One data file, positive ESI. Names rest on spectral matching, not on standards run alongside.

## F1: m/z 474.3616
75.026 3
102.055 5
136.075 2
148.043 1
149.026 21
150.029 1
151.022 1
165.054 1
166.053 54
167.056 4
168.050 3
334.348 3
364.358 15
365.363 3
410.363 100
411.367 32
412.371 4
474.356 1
Likely formula C26H51NO4S ([M+H]+, ion C26H52NO4S+). Confidence 0.99. Elutes at 9.1 min.
Chance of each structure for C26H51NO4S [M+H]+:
  CCCCCCCCCCCCCCCCCCCCC(=O)NC(CCS(C)=O)C(=O)O (in silico) (0.13)
  something else (0.87)
Peak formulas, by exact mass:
  474.356: precursor
  410.363: C25H48NO3+
  364.358: C24H46NO+
  166.053: C5H12NO3S+
  149.026: C5H9O3S+
  102.055: C4H8NO2+

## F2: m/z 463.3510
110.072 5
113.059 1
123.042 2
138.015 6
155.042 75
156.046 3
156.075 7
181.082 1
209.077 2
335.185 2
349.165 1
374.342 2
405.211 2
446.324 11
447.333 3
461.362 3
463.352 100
Likely formula C25H48N2O4 ([M+Na]+, ion C25H48N2NaO4+). Confidence 0.97. Elutes at 9.1 min.
Chance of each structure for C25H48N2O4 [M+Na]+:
  Asn-C21:0, CCCCCCCCCCCCCCCCCCCCC(=O)NC(CC(N)=O)C(=O)O (in silico) (0.19)
  something else (0.81)
Peak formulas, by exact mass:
  463.352: precursor
  446.324: C25H45NNaO4+
  155.042: C4H8N2NaO3+
  138.015: C4H5NNaO3+

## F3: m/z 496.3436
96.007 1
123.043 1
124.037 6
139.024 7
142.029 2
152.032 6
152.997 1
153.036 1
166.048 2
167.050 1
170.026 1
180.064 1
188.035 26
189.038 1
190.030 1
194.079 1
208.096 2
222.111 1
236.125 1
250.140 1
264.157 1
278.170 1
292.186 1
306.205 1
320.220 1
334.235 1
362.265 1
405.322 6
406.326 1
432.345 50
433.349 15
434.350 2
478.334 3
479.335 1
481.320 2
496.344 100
Likely formula C26H51NO4S ([M+Na]+, ion C26H51NNaO4S+). Confidence 0.95. Elutes at 9.1 min.
Chance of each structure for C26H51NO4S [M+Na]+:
  CCCCCCCCCCCCCCCCCCCCC(=O)NC(CCS(C)=O)C(=O)O (in silico) (0.22)
  something else (0.78)
Peak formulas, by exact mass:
  496.344: precursor
  478.334: C26H49NNaO3S+
  432.345: C25H47NNaO3+
  166.048: C6H9NNaO3+
  152.032: C5H7NNaO3+
  124.037: C4H7NNaO2+

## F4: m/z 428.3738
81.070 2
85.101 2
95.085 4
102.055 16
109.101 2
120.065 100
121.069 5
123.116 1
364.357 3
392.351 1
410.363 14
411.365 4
Composition C25H50NO4+; not identified further. Confidence 1.00. Elutes at 9.3 min.
Peak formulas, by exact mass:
  410.363: C25H48NO3+
  120.065: C4H10NO3+
  102.055: C4H8NO2+

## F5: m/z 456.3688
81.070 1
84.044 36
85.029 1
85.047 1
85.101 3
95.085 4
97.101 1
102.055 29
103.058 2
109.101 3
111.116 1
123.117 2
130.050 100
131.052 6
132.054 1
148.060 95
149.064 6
Composition C26H50NO5+; not identified further. Confidence 1.00. Elutes at 9.1 min.
Peak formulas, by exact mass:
  148.060: C5H10NO4+
  130.050: C5H8NO3+
  102.055: C4H8NO2+
  84.044: C4H6NO+

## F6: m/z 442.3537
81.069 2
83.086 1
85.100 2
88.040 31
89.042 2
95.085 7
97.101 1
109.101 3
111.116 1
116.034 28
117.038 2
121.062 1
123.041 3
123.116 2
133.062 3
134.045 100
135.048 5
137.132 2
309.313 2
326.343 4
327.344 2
Likely formula C25H47NO5 ([M+H]+, ion C25H48NO5+). Confidence 1.00. Elutes at 9.2 min.
Chance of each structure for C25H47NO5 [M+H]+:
  Asp-C21:0, CCCCCCCCCCCCCCCCCCCCC(=O)NC(CC(=O)O)C(=O)O (in silico) (0.11)
  something else (0.89)
Peak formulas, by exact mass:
  134.045: C4H8NO4+
  116.034: C4H6NO3+
  95.085: C7H11+
  88.040: C3H6NO2+

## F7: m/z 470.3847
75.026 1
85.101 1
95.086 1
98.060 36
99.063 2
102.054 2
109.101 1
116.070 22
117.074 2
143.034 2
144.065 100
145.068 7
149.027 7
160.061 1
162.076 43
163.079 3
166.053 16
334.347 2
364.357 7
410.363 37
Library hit: CCCCCCCCCCCCCCCCCCCCC(=O)NC(CCCC(=O)O)C(=O)O; C27H51NO5; [M+H]+. Chain isomers are possible. Elutes at 9.2 min.
Peak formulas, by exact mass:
  410.363: C25H48NO3+
  364.357: C24H46NO+
  334.347: C23H44N+
  162.076: C6H12NO4+
  160.061: C6H10NO4+
  144.065: C6H10NO3+
  143.034: C6H7O4+
  116.070: C5H10NO2+
  109.101: C8H13+
  102.054: C4H8NO2+
  98.060: C5H8NO+
  95.086: C7H11+
  85.101: C6H13+

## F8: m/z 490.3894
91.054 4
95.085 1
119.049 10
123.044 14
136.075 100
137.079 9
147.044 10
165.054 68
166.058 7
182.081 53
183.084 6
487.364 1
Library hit: CCCCCCCCCCCCCCCCCCCCC(=O)NC(Cc1ccc(O)cc1)C(=O)O; C30H51NO4; [M+H]+. Chain, branch and double-bond positions are not determined. Elutes at 9.4 min.
Peak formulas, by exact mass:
  182.081: C9H12NO3+
  165.054: C9H9O3+
  147.044: C9H7O2+
  136.075: C8H10NO+
  119.049: C8H7O+
  95.085: C7H11+
  91.054: C7H7+

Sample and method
Instrument: maXis
Method: LC-MS/MS positive mode, maXis Q-ToF
Material: synthetic N-acyl amide mixture from C21:0 fatty acid
Run type: standard
Data set: Synthetic mixtures of acyl amides
Tags: acyl amides, lipid
Repository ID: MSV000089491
